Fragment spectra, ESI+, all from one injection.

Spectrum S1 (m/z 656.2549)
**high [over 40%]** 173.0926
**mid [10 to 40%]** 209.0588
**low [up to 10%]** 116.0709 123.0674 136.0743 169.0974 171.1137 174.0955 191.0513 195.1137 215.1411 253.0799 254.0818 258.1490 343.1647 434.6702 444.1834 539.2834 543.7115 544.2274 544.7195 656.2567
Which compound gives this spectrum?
No annotation. Retention 229 s.

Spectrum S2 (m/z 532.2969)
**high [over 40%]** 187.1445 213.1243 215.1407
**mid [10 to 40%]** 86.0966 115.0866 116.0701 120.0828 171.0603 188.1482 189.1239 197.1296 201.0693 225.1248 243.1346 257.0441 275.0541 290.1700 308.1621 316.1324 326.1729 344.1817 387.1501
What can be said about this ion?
C23H42N5O9+; most likely C23H41N5O9 as [M+H]+. No structure assigned. Confidence 0.95. Retention 233 s.
Assigned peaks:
387.1501 C15H23N4O8+
344.1817 C15H26N3O6+
290.1700 C12H24N3O5+
275.0541 C14H11O6+
243.1346 C11H19N2O4+
225.1248 C11H17N2O3+
215.1407 C13H17N3+•
213.1243 C10H17N2O3+
201.0693 C16H9+
197.1296 C10H17N2O2+
189.1239 C8H17N2O3+
187.1445 C9H19N2O2+
171.0603 C3H11N2O6+
116.0701 C5H10NO2+
115.0866 C5H11N2O+
86.0966 C5H12N+

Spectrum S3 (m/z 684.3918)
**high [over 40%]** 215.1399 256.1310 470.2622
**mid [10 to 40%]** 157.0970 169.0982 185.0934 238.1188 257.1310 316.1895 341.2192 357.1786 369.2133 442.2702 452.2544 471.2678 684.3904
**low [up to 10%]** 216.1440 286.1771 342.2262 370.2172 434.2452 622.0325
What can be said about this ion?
C31H54N7O10+; most likely C31H53N7O10 as [M+H]+. No structure assigned. Confidence 0.98. Retention 233 s.
Assigned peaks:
684.3904 C31H54N7O10+ (precursor)
470.2622 C21H36N5O7+
442.2702 C25H36N3O4+
434.2452 C14H36N5O10+
257.1310 C20H17+
238.1188 C11H16N3O3+
215.1399 C10H19N2O3+
185.0934 C8H13N2O3+
169.0982 C8H13N2O2+
157.0970 C7H13N2O2+

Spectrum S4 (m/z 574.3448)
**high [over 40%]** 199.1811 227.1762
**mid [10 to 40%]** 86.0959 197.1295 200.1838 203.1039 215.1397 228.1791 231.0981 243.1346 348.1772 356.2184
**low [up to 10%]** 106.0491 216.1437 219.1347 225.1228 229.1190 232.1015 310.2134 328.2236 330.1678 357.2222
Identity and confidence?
C26H48N5O9+; most likely C26H47N5O9 as [M+H]+. No structure assigned. Confidence 1.00. Retention 239 s.
Assigned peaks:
356.2184 C17H30N3O5+
348.1772 C14H26N3O7+
328.2236 C16H30N3O4+
310.2134 C16H28N3O3+
243.1346 C11H19N2O4+
231.0981 C9H15N2O5+
229.1190 C10H17N2O4+
227.1762 C12H23N2O2+
225.1228 C11H17N2O3+
219.1347 C9H19N2O4+
215.1397 C10H19N2O3+
203.1039 C8H15N2O4+
199.1811 C11H23N2O+
197.1295 C10H17N2O2+
106.0491 C3H8NO3+
86.0959 C5H12N+

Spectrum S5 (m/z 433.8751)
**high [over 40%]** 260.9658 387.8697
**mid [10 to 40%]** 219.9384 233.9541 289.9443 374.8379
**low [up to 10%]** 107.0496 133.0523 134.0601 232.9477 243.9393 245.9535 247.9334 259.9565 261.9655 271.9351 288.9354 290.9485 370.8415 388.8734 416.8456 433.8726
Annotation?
The ion is C14H10BrClNO2S3+. Likely class: Carboxylic acids and derivatives. Confidence 1.00. Retention 231 s.
Assigned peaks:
433.8726 C14H10BrClNO2S3+ (precursor)
387.8697 C13H8BrClNS3+ (loss of CH2O2)
374.8379 C12H5BrClOS3+ (loss of C2H5NO)
370.8415 C13H5BrClS3+ (loss of CH5NO2)
233.9541 C10H5BrNO+
134.0601 C8H8NO+

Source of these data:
Source: Kyphosus vaigiensis
Instrument: maXis
Preparation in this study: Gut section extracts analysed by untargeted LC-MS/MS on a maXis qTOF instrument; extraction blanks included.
Setting: farmed
Material: gut (foregut or midgut)
Treatment: Gracilaria diet
Project: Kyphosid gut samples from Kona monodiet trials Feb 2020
